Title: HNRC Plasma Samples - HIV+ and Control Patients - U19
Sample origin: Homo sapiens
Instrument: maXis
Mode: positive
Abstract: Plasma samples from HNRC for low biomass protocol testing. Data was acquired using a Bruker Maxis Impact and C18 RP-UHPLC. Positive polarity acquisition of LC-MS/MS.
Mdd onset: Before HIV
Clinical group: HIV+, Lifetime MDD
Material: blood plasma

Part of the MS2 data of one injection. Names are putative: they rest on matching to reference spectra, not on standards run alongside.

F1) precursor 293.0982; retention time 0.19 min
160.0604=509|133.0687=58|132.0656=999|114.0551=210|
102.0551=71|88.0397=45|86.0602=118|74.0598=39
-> Level 2: EDTA | C10H16N2O8 | [M+H]+ | O=C(O)CN(CCN(CC(=O)O)CC(=O)O)CC(=O)O.
Peak assignments: m/z 74.0598 C3H8NO+; m/z 86.0602 C4H8NO+; m/z 88.0397 C3H6NO2+; m/z 102.0551 C4H8NO2+; m/z 114.0551 C5H8NO2+; m/z 132.0656 C5H10NO3+; m/z 160.0604 C6H10NO4+ (*CCN(CC(=O)O)CC(=O)O)

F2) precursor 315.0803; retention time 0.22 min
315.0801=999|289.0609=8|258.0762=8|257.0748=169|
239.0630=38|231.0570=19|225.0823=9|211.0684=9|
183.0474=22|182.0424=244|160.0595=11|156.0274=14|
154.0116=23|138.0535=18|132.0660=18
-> Level 2: EDTA | C10H16N2O8 | [M+Na]+ | O=C(O)CN(CCN(CC(=O)O)CC(=O)O)CC(=O)O.
Peak assignments: m/z 138.0535 C5H9NNaO2+; m/z 154.0116 C4H5NNaO4+; m/z 156.0274 C4H7NNaO4+; m/z 182.0424 C6H9NNaO4+; m/z 239.0630 C8H12N2NaO5+; m/z 257.0748 C8H14N2NaO6+; m/z 315.0801 C10H16N2NaO8+ (precursor)

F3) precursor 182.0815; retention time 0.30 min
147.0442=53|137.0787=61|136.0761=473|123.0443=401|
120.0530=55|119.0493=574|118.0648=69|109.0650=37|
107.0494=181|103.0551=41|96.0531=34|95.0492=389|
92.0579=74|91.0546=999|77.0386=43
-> Tyrosine, C9H11NO3, [M+H]+, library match (level 2). SMILES NC(Cc1ccc(O)cc1)C(=O)O.
Peak assignments: m/z 77.0386 C6H5+ phenyl; m/z 91.0546 C7H7+ benzyl/tropylium; m/z 95.0492 C6H7O+ (*c1ccc(O)cc1); m/z 107.0494 C7H7O+ hydroxybenzyl; m/z 119.0493 C8H7O+; m/z 123.0443 C7H7O2+; m/z 136.0761 C8H10NO+ tyrosine immonium

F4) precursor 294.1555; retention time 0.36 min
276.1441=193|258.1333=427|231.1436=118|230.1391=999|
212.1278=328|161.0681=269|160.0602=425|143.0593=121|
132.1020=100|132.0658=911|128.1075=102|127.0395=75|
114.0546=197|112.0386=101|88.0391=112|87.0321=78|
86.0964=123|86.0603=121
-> Likely formula C12H23NO7 ([M+H]+, ion C12H24NO7+). Confidence 0.99.
Peak assignments: m/z 86.0603 C4H8NO+; m/z 86.0964 C5H12N+; m/z 88.0391 C3H6NO2+; m/z 112.0386 C5H6NO2+; m/z 114.0546 C5H8NO2+; m/z 127.0395 C6H7O3+; m/z 128.1075 C7H14NO+; m/z 132.0658 C5H10NO3+; m/z 132.1020 C6H14NO2+; m/z 160.0602 C6H10NO4+; m/z 212.1278 C11H18NO3+; m/z 230.1391 C11H20NO4+; m/z 258.1333 C12H20NO5+; m/z 276.1441 C12H22NO6+
Structure candidates for C12H23NO7 [M+H]+, most likely first: CC(C)CC(NC(C=O)C(O)C(O)C(O)CO)C(=O)O, p=30%; CC(C)CC(NCC(=O)C(O)C(O)C(O)CO)C(=O)O, p=7%; CC(C)(C)C(N)C(=O)OCC(=O)C(O)C(O)C(O)CO, p=7%; 2-[(2,3,4,5-tetrahydroxyoxan-2-yl)methylamino]hexanoic acid, CCCCC(NCC1(O)OCC(O)C(O)C1O)C(=O)O, p=4%; none of these, p=52%

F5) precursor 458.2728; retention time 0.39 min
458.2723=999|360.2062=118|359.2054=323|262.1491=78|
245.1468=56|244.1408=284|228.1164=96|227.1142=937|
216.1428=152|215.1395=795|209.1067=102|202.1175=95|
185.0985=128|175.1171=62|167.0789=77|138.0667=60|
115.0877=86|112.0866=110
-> Likely formula C19H35N7O6 ([M+H]+, ion C19H36N7O6+). Confidence 0.96.
Peak assignments: m/z 112.0866 C5H10N3+; m/z 138.0667 C6H8N3O+; m/z 209.1067 C14H13N2+; m/z 215.1395 C10H19N2O3+; m/z 227.1142 C9H15N4O3+; m/z 244.1408 C9H18N5O3+; m/z 458.2723 C19H36N7O6+ (precursor)
Structure candidates for C19H35N7O6 [M+H]+, most likely first: CC(C)C(NC(=O)C1CCCN1C(=O)C(CCCNC(=N)N)NC(=O)C(N)CO)C(=O)O (in silico), p=20%; none of these, p=80%

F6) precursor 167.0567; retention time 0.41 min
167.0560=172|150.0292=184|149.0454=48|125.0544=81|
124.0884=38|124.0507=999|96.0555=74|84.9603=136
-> Likely formula C6H6N4O2 ([M+H]+, ion C6H7N4O2+). Confidence 0.98.
Peak assignments: m/z 96.0555 C4H6N3+; m/z 124.0507 C5H6N3O+; m/z 149.0454 C6H5N4O+; m/z 150.0292 C6H4N3O2+; m/z 167.0560 C6H7N4O2+ (precursor)
Structure candidates for C6H6N4O2 [M+H]+, most likely first: 7-methylxanthine, Cn1cnc2nc(O)nc(O)c21, p=12%; Cn1c(O)nc(O)c2ncnc1-2 (in silico), p=5%; none of these, p=83%

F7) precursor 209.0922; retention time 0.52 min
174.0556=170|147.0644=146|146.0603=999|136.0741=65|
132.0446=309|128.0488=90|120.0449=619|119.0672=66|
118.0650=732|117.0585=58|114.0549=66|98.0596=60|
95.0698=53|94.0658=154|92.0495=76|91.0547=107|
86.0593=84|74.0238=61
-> Neutral formula C10H12N2O3 ([M+H]+); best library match Kynurenine, SMILES Nc1ccccc1C(=O)CC(N)C(=O)O. Regioisomers cannot be ruled out by MS2.
Peak assignments: m/z 91.0547 C7H7+; m/z 92.0495 C6H6N+ (*c1ccccc1N); m/z 94.0658 C6H8N+ (*c1ccccc1N); m/z 118.0650 C8H8N+; m/z 120.0449 C7H6NO+ (*C(=O)c1ccccc1N); m/z 128.0488 C9H6N+; m/z 132.0446 C8H6NO+; m/z 146.0603 C9H8NO+; m/z 174.0556 C10H8NO2+

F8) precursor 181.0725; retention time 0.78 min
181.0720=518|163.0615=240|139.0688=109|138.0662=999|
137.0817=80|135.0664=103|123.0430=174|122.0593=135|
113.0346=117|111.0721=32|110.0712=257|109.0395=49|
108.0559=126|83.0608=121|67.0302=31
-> C7H8N4O2, seen as [M+H]+. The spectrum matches Theobromine, Cn1cnc2c1c(=O)[nH]c(=O)n2C (MSI level 2).
Peak assignments: m/z 83.0608 C4H7N2+; m/z 108.0559 C5H6N3+; m/z 109.0395 C5H5N2O+; m/z 110.0712 C5H8N3+; m/z 113.0346 C4H5N2O2+; m/z 123.0430 C5H5N3O+•; m/z 135.0664 C6H7N4+; m/z 137.0817 C6H9N4+; m/z 138.0662 C6H8N3O+; m/z 163.0615 C7H7N4O+; m/z 181.0720 C7H9N4O2+ (precursor)

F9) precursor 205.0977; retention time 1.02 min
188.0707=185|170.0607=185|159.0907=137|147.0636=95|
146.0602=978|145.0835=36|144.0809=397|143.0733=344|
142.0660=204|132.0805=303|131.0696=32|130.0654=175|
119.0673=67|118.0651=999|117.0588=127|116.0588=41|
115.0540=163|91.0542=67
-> C11H12N2O2, seen as [M+H]+. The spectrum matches Tryptophan, NC(Cc1c[nH]c2ccccc12)C(=O)O (MSI level 2).
Peak assignments: m/z 91.0542 C7H7+; m/z 115.0540 C9H7+; m/z 118.0651 C8H8N+ (*c1c[nH]c2ccccc12); m/z 130.0654 C9H8N+ indolylmethyl (quinolinium); m/z 132.0805 C9H10N+ (*Cc1c[nH]c2ccccc12); m/z 142.0660 C10H8N+; m/z 143.0733 C10H9N+•; m/z 144.0809 C10H10N+; m/z 146.0602 C9H8NO+; m/z 170.0607 C11H8NO+; m/z 188.0707 C11H10NO2+

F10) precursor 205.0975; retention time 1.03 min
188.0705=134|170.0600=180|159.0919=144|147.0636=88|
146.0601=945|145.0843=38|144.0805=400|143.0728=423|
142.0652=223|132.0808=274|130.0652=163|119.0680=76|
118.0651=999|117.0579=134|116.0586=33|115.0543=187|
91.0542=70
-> Level 2: Tryptophan | C11H12N2O2 | [M+H]+ | NC(Cc1c[nH]c2ccccc12)C(=O)O A positional isomer or stereoisomer could give the same spectrum.
Peak assignments: m/z 91.0542 C7H7+; m/z 115.0543 C9H7+; m/z 117.0579 C8H7N+•; m/z 118.0651 C8H8N+ (*c1c[nH]c2ccccc12); m/z 130.0652 C9H8N+ indolylmethyl (quinolinium); m/z 132.0808 C9H10N+ (*Cc1c[nH]c2ccccc12); m/z 142.0652 C10H8N+; m/z 143.0728 C10H9N+•; m/z 144.0805 C10H10N+; m/z 146.0601 C9H8NO+; m/z 159.0919 C10H11N2+ tryptophan immonium; m/z 170.0600 C11H8NO+; m/z 188.0705 C11H10NO2+

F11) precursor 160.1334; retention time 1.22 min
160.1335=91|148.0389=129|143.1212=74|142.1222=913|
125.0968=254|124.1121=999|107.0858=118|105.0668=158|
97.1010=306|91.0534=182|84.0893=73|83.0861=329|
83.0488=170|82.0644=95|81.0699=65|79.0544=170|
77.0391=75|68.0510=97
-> Ion formula C8H18NO2+; adduct and structure open. Class: Carboxylic acids and derivatives. Confidence 1.00.
Peak assignments: m/z 77.0391 C6H5+; m/z 79.0544 C6H7+; m/z 81.0699 C6H9+; m/z 82.0644 C5H8N+; m/z 83.0488 C5H7O+; m/z 83.0861 C6H11+; m/z 97.1010 C7H13+; m/z 107.0858 C8H11+; m/z 124.1121 C8H14N+; m/z 125.0968 C8H13O+; m/z 142.1222 C8H16NO+; m/z 160.1335 C8H18NO2+ (precursor)

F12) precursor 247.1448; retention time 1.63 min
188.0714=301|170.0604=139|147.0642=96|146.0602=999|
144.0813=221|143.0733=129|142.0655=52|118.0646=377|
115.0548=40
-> Ion formula C14H19N2O2+; adduct and structure open. Class: Carboxylic acids and derivatives. Confidence 1.00.
Peak assignments: m/z 118.0646 C8H8N+; m/z 142.0655 C10H8N+; m/z 143.0733 C10H9N+•; m/z 144.0813 C10H10N+; m/z 146.0602 C9H8NO+; m/z 170.0604 C11H8NO+; m/z 188.0714 C11H10NO2+

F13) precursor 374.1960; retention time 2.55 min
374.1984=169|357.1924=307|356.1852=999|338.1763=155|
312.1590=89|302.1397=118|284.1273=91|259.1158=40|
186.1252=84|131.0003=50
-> Tentative composition C21H28NO5+. Confidence 0.62.
Peak assignments: m/z 284.1273 C17H18NO3+; m/z 302.1397 C17H20NO4+; m/z 312.1590 C19H22NO3+; m/z 338.1763 C21H24NO3+; m/z 356.1852 C21H26NO4+; m/z 357.1924 C21H27NO4+•; m/z 374.1984 C21H28NO5+ (precursor)

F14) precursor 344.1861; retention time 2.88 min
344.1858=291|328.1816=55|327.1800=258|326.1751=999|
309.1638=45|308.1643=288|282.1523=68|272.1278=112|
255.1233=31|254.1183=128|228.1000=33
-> Ion formula C20H26NO4+; adduct and structure open. Confidence 1.00.
Peak assignments: m/z 254.1183 C16H16NO2+; m/z 272.1278 C16H18NO3+; m/z 308.1643 C20H22NO2+; m/z 326.1751 C20H24NO3+; m/z 344.1858 C20H26NO4+ (precursor)

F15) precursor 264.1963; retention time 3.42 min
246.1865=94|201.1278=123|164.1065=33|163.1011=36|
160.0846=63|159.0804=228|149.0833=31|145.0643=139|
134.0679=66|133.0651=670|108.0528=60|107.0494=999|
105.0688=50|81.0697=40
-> Ion formula C16H26NO2+; adduct and structure open. Confidence 1.00.
Peak assignments: m/z 81.0697 C6H9+; m/z 107.0494 C7H7O+; m/z 133.0651 C9H9O+; m/z 145.0643 C10H9O+; m/z 201.1278 C14H17O+

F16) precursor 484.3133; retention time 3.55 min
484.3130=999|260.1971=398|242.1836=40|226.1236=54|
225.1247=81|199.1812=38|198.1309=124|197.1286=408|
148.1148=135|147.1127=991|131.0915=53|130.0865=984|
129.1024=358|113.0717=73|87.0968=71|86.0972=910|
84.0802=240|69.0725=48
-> Likely formula C23H41N5O6 ([M+H]+, ion C23H42N5O6+). Confidence 0.95.
Peak assignments: m/z 84.0802 C5H10N+; m/z 86.0972 C5H12N+; m/z 113.0717 C5H9N2O+; m/z 129.1024 C6H13N2O+; m/z 130.0865 C6H12NO2+; m/z 147.1127 C6H15N2O2+; m/z 197.1286 C10H17N2O2+; m/z 226.1236 C15H16NO+; m/z 260.1971 C12H26N3O3+; m/z 484.3130 C23H42N5O6+ (precursor)
Structure candidates for C23H41N5O6 [M+H]+, most likely first: CCC(C)C(NC(=O)C1CCC(=O)N1)C(=O)NC(CC(C)C)C(=O)NC(CCCCN)C(=O)O (in silico), p=5%; CC(C)CC(NC(=O)C(CC(C)C)NC(=O)C1CCC(=O)N1)C(=O)NC(CCCCN)C(=O)O (in silico), p=5%; none of these, p=90%

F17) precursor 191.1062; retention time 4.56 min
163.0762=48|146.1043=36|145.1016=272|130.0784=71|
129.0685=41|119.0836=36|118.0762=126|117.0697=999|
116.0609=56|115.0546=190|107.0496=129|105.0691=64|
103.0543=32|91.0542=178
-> Ion formula C12H15O2+; adduct and structure open. Confidence 1.00.
Peak assignments: m/z 91.0542 C7H7+; m/z 105.0691 C8H9+; m/z 107.0496 C7H7O+; m/z 115.0546 C9H7+; m/z 117.0697 C9H9+; m/z 145.1016 C11H13+; m/z 163.0762 C10H11O2+

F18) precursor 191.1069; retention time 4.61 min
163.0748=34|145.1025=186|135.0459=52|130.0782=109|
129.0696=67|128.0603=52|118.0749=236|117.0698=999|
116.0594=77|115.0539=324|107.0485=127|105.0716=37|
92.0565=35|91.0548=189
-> Ion formula C12H15O2+; adduct and structure open. Confidence 1.00.
Peak assignments: m/z 91.0548 C7H7+; m/z 107.0485 C7H7O+; m/z 115.0539 C9H7+; m/z 117.0698 C9H9+; m/z 129.0696 C10H9+; m/z 130.0782 C10H10+•

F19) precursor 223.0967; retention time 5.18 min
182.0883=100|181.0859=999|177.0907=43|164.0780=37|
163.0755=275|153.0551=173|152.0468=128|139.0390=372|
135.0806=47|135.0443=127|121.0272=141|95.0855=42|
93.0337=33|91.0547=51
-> Ion formula C12H15O4+; adduct and structure open. Confidence 1.00.
Peak assignments: m/z 91.0547 C7H7+; m/z 95.0855 C7H11+; m/z 135.0443 C8H7O2+; m/z 135.0806 C9H11O+; m/z 139.0390 C7H7O3+; m/z 152.0468 C8H8O3+•; m/z 153.0551 C8H9O3+; m/z 163.0755 C10H11O2+; m/z 177.0907 C11H13O2+; m/z 181.0859 C10H13O3+
Structure candidates for C12H16O5 [M+H-H2O]+, most likely first: CMPF, CCCc1oc(CCC(=O)O)c(C(=O)O)c1C, p=30%; none of these, p=70%

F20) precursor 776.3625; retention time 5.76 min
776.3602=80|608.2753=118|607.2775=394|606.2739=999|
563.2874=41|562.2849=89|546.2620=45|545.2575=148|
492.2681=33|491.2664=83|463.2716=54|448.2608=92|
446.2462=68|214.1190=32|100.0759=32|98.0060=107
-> Cobicistat, CC(C)c1nc(CN(C)C(=O)NC(CCN2CCOCC2)C(=O)NC(CCC(Cc2ccccc2)NC(=O)OCc2cncs2)Cc2ccccc2)cs1; C40H53N7O5S2, [M+H]+. No standard was run. Class: Carboxylic acids and derivatives. Confidence 0.93.
Peak assignments: m/z 98.0060 C4H4NS+ (*Cc1cncs1); m/z 606.2739 C32H40N5O5S+; m/z 776.3602 C40H54N7O5S2+ (precursor)
Structure candidates for C40H53N7O5S2 [M+H]+, most likely first: Cobicistat, CC(C)c1nc(CN(C)C(=O)NC(CCN2CCOCC2)C(=O)NC(CCC(Cc2ccccc2)NC(=O)OCc2cncs2)Cc2ccccc2)cs1, p=93%; none of these, p=7%

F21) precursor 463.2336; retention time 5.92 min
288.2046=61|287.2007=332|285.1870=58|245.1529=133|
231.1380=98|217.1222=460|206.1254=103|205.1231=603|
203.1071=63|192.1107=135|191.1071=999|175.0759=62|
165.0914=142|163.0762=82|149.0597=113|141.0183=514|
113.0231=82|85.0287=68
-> Ion formula C25H35O8+; adduct and structure open. Confidence 0.98.
Peak assignments: m/z 85.0287 C4H5O2+; m/z 113.0231 C5H5O3+; m/z 141.0183 C6H5O4+; m/z 149.0597 C9H9O2+; m/z 163.0762 C10H11O2+; m/z 165.0914 C10H13O2+; m/z 175.0759 C11H11O2+; m/z 191.1071 C12H15O2+; m/z 203.1071 C13H15O2+; m/z 205.1231 C13H17O2+; m/z 217.1222 C14H17O2+; m/z 231.1380 C15H19O2+; m/z 245.1529 C16H21O2+; m/z 287.2007 C19H27O2+

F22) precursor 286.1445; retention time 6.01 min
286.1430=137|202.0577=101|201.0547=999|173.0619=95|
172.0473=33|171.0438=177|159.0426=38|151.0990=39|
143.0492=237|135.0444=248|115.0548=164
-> Level 2: Piperine | C17H19NO3 | [M+H]+ | O=C(C=CC=Cc1ccc2c(c1)OCO2)N1CCCCC1 A positional isomer or stereoisomer could give the same spectrum.
Peak assignments: m/z 115.0548 C9H7+; m/z 135.0444 C8H7O2+; m/z 143.0492 C10H7O+; m/z 171.0438 C11H7O2+; m/z 201.0547 C12H9O3+ (*C(=O)C=CC=Cc1ccc2c(c1)OCO2); m/z 286.1430 C17H20NO3+ (precursor)

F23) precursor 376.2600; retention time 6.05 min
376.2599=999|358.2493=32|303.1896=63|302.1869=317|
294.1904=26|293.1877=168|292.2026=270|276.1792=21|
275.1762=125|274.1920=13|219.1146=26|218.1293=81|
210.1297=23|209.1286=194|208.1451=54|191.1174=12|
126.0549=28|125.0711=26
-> Ion formula C21H34N3O3+; adduct and structure open. Confidence 0.94.
Peak assignments: m/z 125.0711 C6H9N2O+; m/z 126.0549 C6H8NO2+; m/z 208.1451 C11H18N3O+; m/z 209.1286 C11H17N2O2+; m/z 218.1293 C12H16N3O+; m/z 274.1920 C16H24N3O+; m/z 275.1762 C16H23N2O2+; m/z 292.2026 C16H26N3O2+; m/z 302.1869 C17H24N3O2+; m/z 358.2493 C21H32N3O2+; m/z 376.2599 C21H34N3O3+ (precursor)

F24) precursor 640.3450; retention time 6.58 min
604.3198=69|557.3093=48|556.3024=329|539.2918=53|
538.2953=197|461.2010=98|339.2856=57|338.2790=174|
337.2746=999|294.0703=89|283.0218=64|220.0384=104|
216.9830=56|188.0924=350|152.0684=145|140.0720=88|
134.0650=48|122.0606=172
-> Likely formula C29H54NO12P ([M+H]+, ion C29H55NO12P+). Confidence 0.96.
Peak assignments: m/z 122.0606 C7H8NO+; m/z 188.0924 C8H14NO4+; m/z 283.0218 C8H12O9P+; m/z 337.2746 C21H37O3+; m/z 556.3024 C28H47NO8P+; m/z 557.3093 C25H50O11P+
Structure candidates for C29H54NO12P [M+H]+, most likely first: CCCCCC=CCC=CCCCCCCCC(=O)OCC(O)COP(=O)(O)OCCNCC1(O)OCC(O)C(O)C1O, p=44%; CCCCCC=CCC=CCCCCCCCC(=O)OC(CO)COP(=O)(O)OCCNCC1(O)OCC(O)C(O)C1O, p=27%; Hexosyl LPE 18:2, CCCCCC=CCC=CCCCCCCCC(=O)OC(CO)COP(=O)(O)OCCNC1OC(CO)C(O)C(O)C1O, p=6%; none of these, p=23%

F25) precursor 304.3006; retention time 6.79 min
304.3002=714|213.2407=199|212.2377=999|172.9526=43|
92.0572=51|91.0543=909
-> Benzododecinium, CCCCCCCCCCCC[N+](C)(C)Cc1ccccc1 or a close isomer (C21H38N, [M]+). Confidence 0.95.
Peak assignments: m/z 91.0543 C7H7+; m/z 212.2377 C14H30N+; m/z 304.3002 C21H38N+ (precursor)
Structure candidates for C21H38N [M]+, most likely first: Benzododecinium, CCCCCCCCCCCC[N+](C)(C)Cc1ccccc1, p=95%; none of these, p=5%

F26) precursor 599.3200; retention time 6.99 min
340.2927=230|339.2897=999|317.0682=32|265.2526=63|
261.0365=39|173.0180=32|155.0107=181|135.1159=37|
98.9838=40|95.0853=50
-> Likely formula C27H51O12P ([M+H]+, ion C27H52O12P+). Confidence 0.99.
Peak assignments: m/z 95.0853 C7H11+; m/z 98.9838 H4O4P+; m/z 155.0107 C3H8O5P+; m/z 265.2526 C18H33O+; m/z 339.2897 C21H39O3+

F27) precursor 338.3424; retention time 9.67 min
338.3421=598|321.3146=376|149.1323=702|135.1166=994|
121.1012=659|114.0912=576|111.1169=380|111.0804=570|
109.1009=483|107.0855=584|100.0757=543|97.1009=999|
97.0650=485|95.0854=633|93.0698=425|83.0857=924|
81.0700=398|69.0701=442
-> Ion formula C22H44NO+; adduct and structure open. Confidence 1.00.
Peak assignments: m/z 69.0701 C5H9+; m/z 81.0700 C6H9+; m/z 83.0857 C6H11+; m/z 93.0698 C7H9+; m/z 95.0854 C7H11+; m/z 97.0650 C6H9O+; m/z 97.1009 C7H13+; m/z 100.0757 C5H10NO+; m/z 107.0855 C8H11+; m/z 109.1009 C8H13+; m/z 111.0804 C7H11O+; m/z 111.1169 C8H15+; m/z 114.0912 C6H12NO+; m/z 121.1012 C9H13+; m/z 135.1166 C10H15+; m/z 149.1323 C11H17+; m/z 321.3146 C22H41O+; m/z 338.3421 C22H44NO+ (precursor)

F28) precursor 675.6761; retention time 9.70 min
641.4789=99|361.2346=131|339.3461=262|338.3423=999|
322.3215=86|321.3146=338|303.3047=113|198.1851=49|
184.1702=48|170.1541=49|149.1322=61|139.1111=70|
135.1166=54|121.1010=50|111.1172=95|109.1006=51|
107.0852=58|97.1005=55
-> Ion formula C44H87N2O2+; adduct and structure open. Confidence 0.99.
Peak assignments: m/z 97.1005 C7H13+; m/z 107.0852 C8H11+; m/z 109.1006 C8H13+; m/z 111.1172 C8H15+; m/z 121.1010 C9H13+; m/z 135.1166 C10H15+; m/z 139.1111 C9H15O+; m/z 149.1322 C11H17+; m/z 170.1541 C10H20NO+; m/z 184.1702 C11H22NO+; m/z 198.1851 C12H24NO+; m/z 303.3047 C22H39+; m/z 321.3146 C22H41O+; m/z 338.3423 C22H44NO+

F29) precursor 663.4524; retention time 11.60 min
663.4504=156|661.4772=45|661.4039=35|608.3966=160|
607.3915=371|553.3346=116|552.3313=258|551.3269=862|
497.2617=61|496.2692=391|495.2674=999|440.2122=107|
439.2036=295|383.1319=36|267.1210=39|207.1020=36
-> [M+H]+, C42H63O4P, CC(C)(C)c1ccc(OP(=O)(Oc2ccc(C(C)(C)C)cc2C(C)(C)C)Oc2ccc(C(C)(C)C)cc2C(C)(C)C)c(C(C)(C)C)c1, Tris(2,4-di-tert-butylphenyl)phosphate [level 2].
Peak assignments: m/z 439.2036 C26H32O4P+; m/z 440.2122 C26H33O4P+•; m/z 495.2674 C30H40O4P+; m/z 551.3269 C34H48O4P+; m/z 607.3915 C38H56O4P+; m/z 663.4504 C42H64O4P+ (precursor)
